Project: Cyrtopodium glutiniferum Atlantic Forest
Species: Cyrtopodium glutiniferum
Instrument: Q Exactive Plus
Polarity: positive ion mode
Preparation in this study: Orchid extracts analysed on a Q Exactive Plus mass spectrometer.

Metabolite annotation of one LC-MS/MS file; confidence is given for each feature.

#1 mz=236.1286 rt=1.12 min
84.0816 26 C5H10N+ (C8H8O3 lost)
107.0498 100 C7H7O+ (C6H11NO2 lost)
108.0532 10
130.0869 100 C6H12NO2+ (C7H6O lost)
131.0904 10
236.1280 5 C13H18NO3+ precursor
Annotation: C13H18NO3+; most likely C13H17NO3 as [M+H]+. No structure assigned.

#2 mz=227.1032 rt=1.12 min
70.0660 45 C4H8N+ pyrrolinium (proline/pyrrolidine immonium)
71.0694 2
84.0452 75 C4H6NO+ (C6H9NO3 lost)
84.0815 4 C5H10N+ (C5H5NO4 lost)
85.0485 3
116.0712 100 C5H10NO2+ (C5H5NO2 lost)
117.0746 8
181.0978 12 C9H13N2O2+ (CH2O2 lost)
209.0926 10 C10H13N2O3+ (H2O lost)
227.1032 33 C10H15N2O4+ precursor
Annotation: C10H14N2O4, seen as [M+H]+. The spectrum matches PyroGlu-Pro, O=C1CCC(C(=O)N2CCCC2C(=O)O)N1 (MSI level 2). No standard was run, so an isomer is possible.

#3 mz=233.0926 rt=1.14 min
81.0454 23 C4H5N2+ (C8H8O3 lost)
107.0498 100 C7H7O+ (C5H6N2O2 lost)
108.0530 28
126.0555 31 C6H8NO2+ (C6H5NO lost)
127.0506 68 C5H7N2O2+ (C7H6O lost)
127.0590 18
150.0780 21
187.0872 87 C11H11N2O+ (CH2O2 lost)
188.0911 23
215.0826 21 C12H11N2O2+ (H2O lost)
216.0661 21 C12H10NO3+ (NH3 lost)
216.0865 19
216.1601 31
233.0931 49 C12H13N2O3+ precursor
Annotation: C12H13N2O3+; most likely C12H12N2O3 as [M+H]+. No structure assigned.

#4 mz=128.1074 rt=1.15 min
53.0032 4
60.0453 31 C2H6NO+ (C5H8 lost)
67.0550 2
69.0707 97 C5H9+ (C2H5NO lost)
70.0741 10
72.0452 41 C3H6NO+ (C4H8 lost)
82.0659 11 C5H8N+ (C2H6O lost)
83.0498 3
83.0612 7
86.0972 100 C5H12N+ (C2H2O lost)
87.1005 10
100.0765 7 C5H10NO+ (C2H4 lost)
110.0606 4
128.1075 87 C7H14NO+ precursor
Annotation: Ion formula C7H14NO+; adduct and structure open.

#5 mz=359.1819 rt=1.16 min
85.0291 23 C4H5O2+
86.0971 11 C5H12N+
127.0396 10 C6H7O3+
134.0969 100 C9H12N+
135.1004 16
145.0500 12 C6H9O4+
154.0866 12 C8H12NO2+
162.0916 11 C10H12NO+ (C6H15NO6 lost)
163.0606 24 C6H11O5+ (C10H16N2O2 lost)
305.1501 21
323.1611 31 C16H23N2O5+ (2 H2O lost)
324.1647 10
341.1720 32 C16H25N2O6+ (H2O lost)
359.1826 63 C16H27N2O7+ precursor
Annotation: Ion formula C16H27N2O7+; adduct and structure open.

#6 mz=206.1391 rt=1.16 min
58.0660 17 C3H8N+ (C6H12O4 lost)
74.0244 13 C2H4NO2+ (C7H16O2 lost)
76.0765 100 C3H10NO+ (C6H10O3 lost)
81.0342 9
85.0656 7 C5H9O+ (C4H11NO3 lost)
86.0608 9 C4H8NO+ (C5H12O3 lost)
95.0498 7 C6H7O+ (C3H13NO3 lost)
102.0556 23 C4H8NO2+ (C5H12O2 lost)
120.0813 25
170.1180 16 C9H16NO2+ (2 H2O lost)
188.0926 8
188.1291 30 C9H18NO3+ (H2O lost)
190.0985 7
206.1395 63 C9H20NO4+ precursor
Annotation: [M+H]+ of C9H19NO4. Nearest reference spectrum Dexpanthenol, CC(C)(CO)C(O)C(=O)NCCCO; the fit is partial, so an isomer is as likely.

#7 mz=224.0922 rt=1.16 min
74.0609 8 C3H8NO+ (C8H6O3 lost)
93.0706 12 C7H9+ (C4H5NO4 lost)
107.0498 18 C7H7O+ (C4H7NO3 lost)
121.0653 100 C8H9O+ (C3H5NO3 lost)
122.0685 9
132.0813 36 C9H10N+ (C2H4O4 lost)
150.0376 8
164.1075 8
178.0327 37
178.0867 46 C10H12NO2+ (CH2O2 lost)
188.0923 8
206.1029 15
207.1141 8
224.0930 18 C11H14NO4+ precursor
Annotation: Ion formula C11H14NO4+; adduct and structure open. May be an in-source fragment.

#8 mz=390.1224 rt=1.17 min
100.0223 18 C4H6NS+
107.0498 100 C7H7O+
108.0531 7
146.0275 37 C5H8NO2S+
149.0237 26 C8H5O3+
152.0572 67
188.0382 13 C7H10NO3S+
200.0379 8 C8H10NO3S+ (C8H14O5 lost)
248.0595 19 C9H14NO5S+ (C7H10O3 lost)
258.0995 13 C11H16NO6+ (C5H8O2S lost)
266.0701 71 C9H16NO6S+ (C7H8O2 lost)
267.0743 8
372.1124 11 C16H22NO7S+ (H2O lost)
390.1237 9 C16H24NO8S+ precursor
Annotation: C16H24NO8S+; most likely C16H23NO8S as [M+H]+. No structure assigned.

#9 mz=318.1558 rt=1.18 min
61.0293 9 C2H5O2+
69.0343 12 C4H5O+
70.0660 17
85.0292 100 C4H5O2+
97.0291 25 C5H5O2+
121.0653 75 C8H9O+ (C6H15NO6 lost)
122.0687 9
127.0395 29 C6H7O3+ (C8H17NO4 lost)
145.0500 41 C6H9O4+ (C8H15NO3 lost)
156.1023 9 C8H14NO2+ (C6H10O5 lost)
180.0871 41 C6H14NO5+ (C8H10O2 lost)
187.0757 12 C12H11O2+ (C2H13NO5 lost)
205.0865 11 C12H13O3+ (C2H11NO4 lost)
318.1557 28 C14H24NO7+ precursor
Annotation: Ion formula C14H24NO7+; adduct and structure open.

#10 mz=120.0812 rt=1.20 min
53.0396 5 C4H5+ (C4H5N lost)
91.0550 27 C7H7+ (CH3N lost)
93.0706 47 C7H9+ (HCN lost)
95.0499 5
103.0549 64 C8H7+ (NH3 lost)
104.0582 4
120.0814 100 C8H10N+ precursor
Annotation: Ion formula C8H10N+; adduct and structure open. Co-elutes with 6, which gives this ion as a fragment: possibly formed in the source.

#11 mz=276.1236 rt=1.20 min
108.0814 7 C7H10N+ (C8H8O4 lost)
126.0557 6 C6H8NO2+ (C9H10O2 lost)
136.0762 17 C8H10NO+ (C7H8O3 lost)
138.0555 24 C7H8NO2+ (C8H10O2 lost)
144.0661 6 C6H10NO3+ (C9H8O lost)
171.0809 7 C12H11O+ (C3H7NO3 lost)
197.0839 13 C13H11NO+•
211.0998 6
212.1080 19 C14H14NO+ (CH2O2 + H2O lost)
240.1027 55 C15H14NO2+ (2 H2O lost)
241.1059 11
258.1132 76 C15H16NO3+ (H2O lost)
259.1164 15
276.1237 100 C15H18NO4+ precursor
Annotation: C15H18NO4+; most likely C15H17NO4 as [M+H]+. No structure assigned.

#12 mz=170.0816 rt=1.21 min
72.0452 38 C3H6NO+ (C5H6O2 lost)
83.0500 15 C5H7O+ (C3H5NO2 lost)
83.0863 16 C6H11+ (C2HNO3 lost)
89.0717 52
96.0816 15 C6H10N+ (C2H2O3 lost)
97.0656 25 C6H9O+ (C2H3NO2 lost)
111.0447 69 C6H7O2+ (C2H5NO lost)
124.0761 29 C7H10NO+ (CH2O2 lost)
124.1127 14
128.0712 12 C6H10NO2+ (C2H2O lost)
134.0606 28 C8H8NO+ (2 H2O lost)
139.0394 100 C7H7O3+ (CH5N lost)
152.0711 77 C8H10NO2+ (H2O lost)
170.0817 61 C8H12NO3+ precursor
Annotation: Ion formula C8H12NO3+; adduct and structure open.

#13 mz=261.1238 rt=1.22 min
72.0816 16 C4H10N+ (C10H7NO3 lost)
84.0815 16 C5H10N+ (C9H7NO3 lost)
107.0498 49 C7H7O+ (C7H10N2O2 lost)
125.1079 18 C7H13N2+ (C7H4O3 lost)
144.0660 18 C6H10NO3+ (C8H7N lost)
156.0772 19
156.1024 18 C8H14NO2+ (C6H3NO lost)
160.0874 57
162.0767 45
190.0867 18 C11H12NO2+ (C3H5NO lost)
216.0784 25 C13H12O3+•
216.1230 20
244.0974 71 C14H14NO3+ (NH3 lost)
261.1244 100 C14H17N2O3+ precursor
Annotation: Ion formula C14H17N2O3+; adduct and structure open.

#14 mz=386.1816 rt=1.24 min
69.0344 5 C4H5O+
85.0292 15 C4H5O2+
97.0293 6 C5H5O2+
105.0707 5 C8H9+
107.0498 5 C7H7O+
120.0814 11 C8H10N+
160.1126 50 C11H14N+
161.1158 7
178.1231 54 C11H16NO+
179.1263 8
206.1184 11 C12H16NO2+ (C6H12O6 lost)
224.1287 100 C12H18NO3+ (C6H10O5 lost)
225.1319 15
386.1821 39 C18H28NO8+ precursor
Annotation: C18H28NO8+; most likely C18H27NO8 as [M+H]+. No structure assigned. Likely class: Carboxylic acids and derivatives.
Possible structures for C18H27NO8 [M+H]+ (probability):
- CC(CNC(Cc1ccccc1)C(=O)O)OC1OC(CO)C(O)C(O)C1O (in silico): 0.21
- none of these: 0.79

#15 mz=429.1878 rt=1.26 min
86.0608 18 C4H8NO+
97.0292 20 C5H5O2+
121.0654 100 C8H9O+
130.0504 44 C5H8NO3+
138.0918 13 C8H12NO+
162.0554 12 C9H8NO2+
208.0611 25 C10H10NO4+
250.1081 27 C13H16NO4+ (C6H13NO5 lost)
323.1911 15
345.1459 18 C18H21N2O5+ (CH8O4 lost)
393.1667 50 C19H25N2O7+ (2 H2O lost)
394.1700 15
411.1771 26
429.1871 50 C19H29N2O9+ precursor
Annotation: C19H29N2O9+; most likely C19H28N2O9 as [M+H]+. No structure assigned.

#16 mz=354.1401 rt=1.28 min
69.0343 28 C4H5O+
81.0342 22 C5H5O+
85.0292 95 C4H5O2+
87.0084 38 C3H3O3+
97.0291 55 C5H5O2+
99.0447 22 C5H7O2+
105.0189 95 C3H5O4+
109.0291 34 C6H5O2+
127.0395 100 C6H7O3+
145.0500 44 C6H9O4+
159.0294 27 C6H7O5+ (C7H17NO5 lost)
231.0505 36
249.0618 21 C9H13O8+ (C4H11NO2 lost)
301.0928 14 C13H17O8+ (2 H2O + NH3 lost)
Annotation: C13H24NO10+; most likely C13H20O10 as [M+NH4]+. No structure assigned.

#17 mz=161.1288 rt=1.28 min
60.0454 4
72.0453 100 C3H6NO+ (C4H11NO lost)
72.0816 19 C4H10N+ (C3H7NO2 lost)
73.0486 4
85.0291 3
86.0246 2
98.0608 5 C5H8NO+ (C2H9NO lost)
101.0716 4
116.0713 3
134.0970 41
135.1005 5
143.1184 9 C7H15N2O+ (H2O lost)
144.0661 9
161.1294 14 C7H17N2O2+ precursor
Annotation: Ion formula C7H17N2O2+; adduct and structure open.

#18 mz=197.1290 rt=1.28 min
70.0659 3
111.0925 2
124.0762 2
126.0919 2
134.0970 100 C9H12N+ (CH5NO2 lost)
135.1005 12
152.0710 5 C8H10NO2+ (C2H7N lost)
161.1078 44 C10H13N2+ (2 H2O lost)
162.0920 5 C10H12NO+ (H2O + NH3 lost)
162.1115 6
179.1186 5 C10H15N2O+ (H2O lost)
180.0664 4
197.1295 6 C10H17N2O2+ precursor
Annotation: Ion formula C10H17N2O2+; adduct and structure open.

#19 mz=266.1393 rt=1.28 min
84.0816 14 C5H10N+ (C9H10O4 lost)
87.0448 9 C4H7O2+ (C10H13NO2 lost)
96.0815 13 C6H10N+ (C8H10O4 lost)
98.0608 11 C5H8NO+ (C9H12O3 lost)
107.0498 47 C7H7O+ (C7H13NO3 lost)
114.0920 12 C6H12NO+ (C8H8O3 lost)
121.0653 9 C8H9O+ (C6H11NO3 lost)
130.0868 60 C6H12NO2+ (C8H8O2 lost)
137.0601 100 C8H9O2+ (C6H11NO2 lost)
138.0636 10
160.0973 49 C7H14NO3+ (C7H6O lost)
230.1030 9
248.1135 43
249.1173 8
Annotation: Ion formula C14H20NO4+; adduct and structure open.

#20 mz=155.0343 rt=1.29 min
70.0660 4
84.0452 3
95.0499 2
96.0451 8
109.0290 51 C6H5O2+ (CH2O2 lost)
110.0323 5
110.0606 5
110.0718 6
110.0970 2
114.0555 16
137.0237 3 C7H5O3+ (H2O lost)
138.0552 4
138.0918 11
155.0343 100 C7H7O4+ precursor
Annotation: C7H7O4+; most likely C7H6O4 as [M+H]+. No structure assigned.

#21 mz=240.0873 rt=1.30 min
70.0660 38 C4H8N+ (C7H6O5 lost)
80.0503 97 C5H6N+ (C6H8O5 lost)
81.0343 46 C5H5O+ (C6H9NO4 lost)
96.0451 67 C5H6NO+ (C6H8O4 lost)
97.0292 71 C5H5O2+ (C6H9NO3 lost)
107.0498 46 C7H7O+ (C4H7NO4 lost)
134.0606 43 C8H8NO+ (C3H6O4 lost)
137.0603 72 C8H9O2+ (C3H5NO3 lost)
148.0762 58 C9H10NO+ (C2H4O4 lost)
164.0710 56 C9H10NO2+ (C2H4O3 lost)
176.0712 100 C10H10NO2+ (CH2O2 + H2O lost)
192.0659 38 C10H10NO3+ (CH4O2 lost)
204.0663 48 C11H10NO3+ (2 H2O lost)
240.0865 78 C11H14NO5+ precursor
Annotation: Ion formula C11H14NO5+; adduct and structure open.

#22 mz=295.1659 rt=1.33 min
72.0816 99 C4H10N+
73.0849 5
84.0816 3
88.0765 2
107.0498 100 C7H7O+ (C8H16N2O3 lost)
108.0533 8
130.0866 3
137.0603 6 C8H9O2+ (C7H14N2O2 lost)
183.1133 3
189.1240 73 C8H17N2O3+ (C7H6O lost)
190.1274 7
211.0722 4 C9H11N2O4+ (C6H12 lost)
259.0924 5
295.1662 12 C15H23N2O4+ precursor
Annotation: C15H23N2O4+; most likely C15H22N2O4 as [M+H]+. No structure assigned. Likely class: Carboxylic acids and derivatives.

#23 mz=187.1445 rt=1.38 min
60.0454 5 C2H6NO+ (C7H13NO lost)
69.0343 4
69.0708 5 C5H9+ (C4H10N2O2 lost)
72.0452 11 C3H6NO+ (C6H13NO lost)
81.0343 9 C5H5O+ (C4H14N2O lost)
85.0292 6 C4H5O2+ (C5H14N2 lost)
86.0972 84 C5H12N+ (C4H7NO2 lost)
87.1005 5
111.0811 7 C7H11O+ (C2H8N2O lost)
128.1076 86 C7H14NO+ (C2H5NO lost)
129.1110 9
145.1340 100 C7H17N2O+ (C2H2O lost)
146.1377 12
187.1446 26 C9H19N2O2+ precursor
Annotation: C9H19N2O2+; most likely C9H18N2O2 as [M+H]+. No structure assigned.
Possible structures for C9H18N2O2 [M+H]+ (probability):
- N-(5-acetamidopentyl)acetamide, CC(=O)NCCCCCNC(C)=O: 0.30
- none of these: 0.70

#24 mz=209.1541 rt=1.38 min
55.0552 43 C4H7+ (C9H14O2 lost)
83.0499 100 C5H7O+ (C8H14O lost)
83.0864 54 C6H11+ (C7H10O2 lost)
87.0448 34 C4H7O2+ (C9H14 lost)
95.0499 32 C6H7O+ (C7H14O lost)
107.0863 32 C8H11+ (C5H10O2 lost)
109.0655 35 C7H9O+ (C6H12O lost)
109.1019 36 C8H13+ (C5H8O2 lost)
121.1018 39 C9H13+ (C4H8O2 lost)
124.0763 40
151.1123 57 C10H15O+ (C3H6O lost)
153.0913 25 C9H13O2+ (C4H8 lost)
167.1436 83 C11H19O+ (C2H2O lost)
209.1540 74 C13H21O2+ precursor
Annotation: Ion formula C13H21O2+; adduct and structure open.

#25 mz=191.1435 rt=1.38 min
105.0705 34 C8H9+ (C5H10O lost)
107.0862 24 C8H11+ (C5H8O lost)
119.0862 18 C9H11+ (C4H8O lost)
121.1018 18 C9H13+ (C4H6O lost)
131.0861 28 C10H11+ (C3H8O lost)
133.0654 24 C9H9O+ (C4H10 lost)
133.1017 100 C10H13+ (C3H6O lost)
134.1051 22
145.1018 17 C11H13+ (C2H6O lost)
149.1330 29 C11H17+ (C2H2O lost)
158.1098 14 C12H14+•
173.1331 63 C13H17+ (H2O lost)
174.1360 17
191.1435 48 C13H19O+ precursor
Annotation: Ion formula C13H19O+; adduct and structure open.

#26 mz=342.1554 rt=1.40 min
70.0661 6 C4H8N+
85.0293 10 C4H5O2+
93.0706 5 C7H9+
107.0498 5 C7H7O+
121.0654 100 C8H9O+
122.0689 8
126.0555 8 C6H8NO2+
146.0821 5 C6H12NO3+ (C10H12O4 lost)
163.0607 6 C6H11O5+ (C10H13NO2 lost)
200.0359 8
306.1288 5
324.1457 42 C16H22NO6+ (H2O lost)
325.1488 10
342.1535 31 C16H24NO7+ precursor
Annotation: Ion formula C16H24NO7+; adduct and structure open.
Possible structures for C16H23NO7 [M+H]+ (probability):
- CC(=O)NCCc1ccc(OC2OC(CO)C(O)C(O)C2O)cc1: 0.07
- O=C(CC1OC(CO)C(O)C(O)C1O)NCCc1ccc(O)cc1 (in silico): 0.06
- none of these: 0.87

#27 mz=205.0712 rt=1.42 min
69.0343 64 C4H5O+ (C4H8O5 lost)
81.0343 100 C5H5O+ (C3H8O5 lost)
85.0292 79 C4H5O2+ (C4H8O4 lost)
86.0608 34
97.0292 95 C5H5O2+ (C3H8O4 lost)
99.0448 34 C5H7O2+ (C3H6O4 lost)
108.0451 53
109.0290 42 C6H5O2+ (C2H8O4 lost)
116.0535 29
127.0396 48 C6H7O3+ (C2H6O3 lost)
149.0237 36
160.0757 31
188.0708 41
188.0919 31
Annotation: Ion formula C8H13O6+; adduct and structure open.

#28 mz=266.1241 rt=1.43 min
84.0452 19 C4H6NO+ (C6H14O6 lost)
86.0608 15 C4H8NO+ (C6H12O6 lost)
87.0448 21 C4H7O2+ (C6H13NO5 lost)
98.0608 34 C5H8NO+ (C5H12O6 lost)
116.0712 18 C5H10NO2+ (C5H10O5 lost)
121.0654 96 C8H9O+ (C2H11NO6 lost)
130.0868 27 C6H12NO2+ (C4H8O5 lost)
137.0602 51 C8H9O2+ (C2H11NO5 lost)
138.0918 20 C8H12NO+ (C2H8O6 lost)
230.1030 20 C10H16NO5+ (2 H2O lost)
248.1139 100 C10H18NO6+ (H2O lost)
249.1174 17
250.1084 17
266.1214 15
Annotation: C10H20NO7+; most likely C10H19NO7 as [M+H]+. No structure assigned.
Possible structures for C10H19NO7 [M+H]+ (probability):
- 1-[(3-carboxypropyl)amino]-1-deoxy-fructofuranose, O=C(O)CCCNCC1(O)OC(CO)C(O)C1O: 0.10
- none of these: 0.90

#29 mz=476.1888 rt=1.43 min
84.0452 14
96.0451 9
116.0713 10 C5H10NO2+
126.0556 19 C6H8NO2+
130.0504 9 C5H8NO3+
138.0554 100 C7H8NO2+
144.0660 27 C6H10NO3+
148.0609 37 C5H10NO4+
168.0660 19 C8H10NO3+
186.0766 17 C8H12NO4+
291.1196 19
301.1405 16 C13H21N2O6+ (C6H9NO5 lost)
329.1353 43 C14H21N2O7+ (C5H9NO4 lost)
476.1895 9 C19H30N3O11+ precursor
Annotation: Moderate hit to (anNAM)-Ae, CC(=O)NC1C2OCC(O2)C(O)C1OC(C)C(=O)NC(C)C(=O)NC(CCC(=O)O)C(=O)O; C19H29N3O11 as [M+H]+. The formula is firmer than the structure.

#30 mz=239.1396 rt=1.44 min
80.0503 20 C5H6N+ (C7H13NO3 lost)
86.0972 39 C5H12N+ (C7H7NO3 lost)
89.0605 20
98.0972 31 C6H12N+ (C6H7NO3 lost)
100.1128 24 C6H14N+ (C6H5NO3 lost)
108.0450 45 C6H6NO+ (C6H13NO2 lost)
126.0555 56 C6H8NO2+ (C6H11NO lost)
132.1025 10 C6H14NO2+ (C6H5NO lost)
136.1125 24 C9H14N+ (C3H5NO3 lost)
193.1088 9
193.1342 100 C11H17N2O+ (CH2O2 lost)
194.1373 19
211.1445 10 C11H19N2O2+ (CO lost)
239.1392 83 C12H19N2O3+ precursor
Annotation: C12H19N2O3+; most likely C12H18N2O3 as [M+H]+. No structure assigned.

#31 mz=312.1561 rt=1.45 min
70.0660 100 C4H8N+
71.0693 5
87.0448 3
100.0401 2
110.0719 3
116.0713 10 C5H10NO2+ (C9H12N2O3 lost)
134.0968 4
151.0395 6 C8H7O3+ (C6H15N3O2 lost)
197.0927 13 C9H13N2O3+ (C5H9NO2 lost)
213.1240 43 C10H17N2O3+ (C4H5NO2 lost)
214.1274 7
312.1528 4
Annotation: C14H22N3O5+; most likely C14H21N3O5 as [M+H]+. No structure assigned.
Possible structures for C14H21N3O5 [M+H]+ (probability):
- CC(=O)NCC(=O)N1CCCC1C(=O)N1CCCC1C(=O)O (in silico): 0.20
- none of these: 0.80

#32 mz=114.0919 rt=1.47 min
55.0552 3 C4H7+ (C2H5NO lost)
68.0504 5 C4H6N+ (C2H6O lost)
69.0344 3 C4H5O+ (C2H7N lost)
69.0707 6 C5H9+ (CH3NO lost)
70.0660 4 C4H8N+ (C2H4O lost)
72.0816 7 C4H10N+ (C2H2O lost)
79.0551 6 C6H7+ (H2O + NH3 lost)
86.0608 5 C4H8NO+ (C2H4 lost)
87.0448 2
96.0815 5 C6H10N+ (H2O lost)
97.0293 2
97.0656 2 C6H9O+ (NH3 lost)
98.0608 17 C5H8NO+ (CH4 lost)
114.0919 100 C6H12NO+ precursor
Annotation: Ion formula C6H12NO+; adduct and structure open.
Possible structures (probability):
- Caprolactam, OC1=NCCCCC1 as [M+H]+: 0.19
- Aminocaproic acid, NCCCCCC(=O)O as [M+H-H2O]+: 0.13
- Leucine, CC(C)CC(N)C(=O)O as [M+H-H2O]+: 0.07
- none of these: 0.61

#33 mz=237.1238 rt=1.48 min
82.0659 8 C5H8N+ (C7H9NO3 lost)
84.0815 20 C5H10N+ (C7H7NO3 lost)
94.0659 13 C6H8N+ (C6H9NO3 lost)
120.0813 7 C8H10N+ (C4H7NO3 lost)
146.0969 19 C10H12N+ (C2H5NO3 lost)
148.1125 100 C10H14N+ (C2H3NO3 lost)
149.1160 16
151.0756 7 C9H11O2+ (C3H6N2O lost)
158.0969 15 C11H12N+ (CH5NO3 lost)
175.1235 86 C11H15N2+ (CH2O3 lost)
176.1267 17
192.1024 29 C11H14NO2+ (CH3NO lost)
219.1136 7 C12H15N2O2+ (H2O lost)
237.1223 12 C12H17N2O3+ precursor
Annotation: Ion formula C12H17N2O3+; adduct and structure open.
Possible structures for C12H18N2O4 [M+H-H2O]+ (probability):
- pyrraline, NC(CCCCn1c(C=O)ccc1CO)C(=O)O: 0.25
- none of these: 0.75
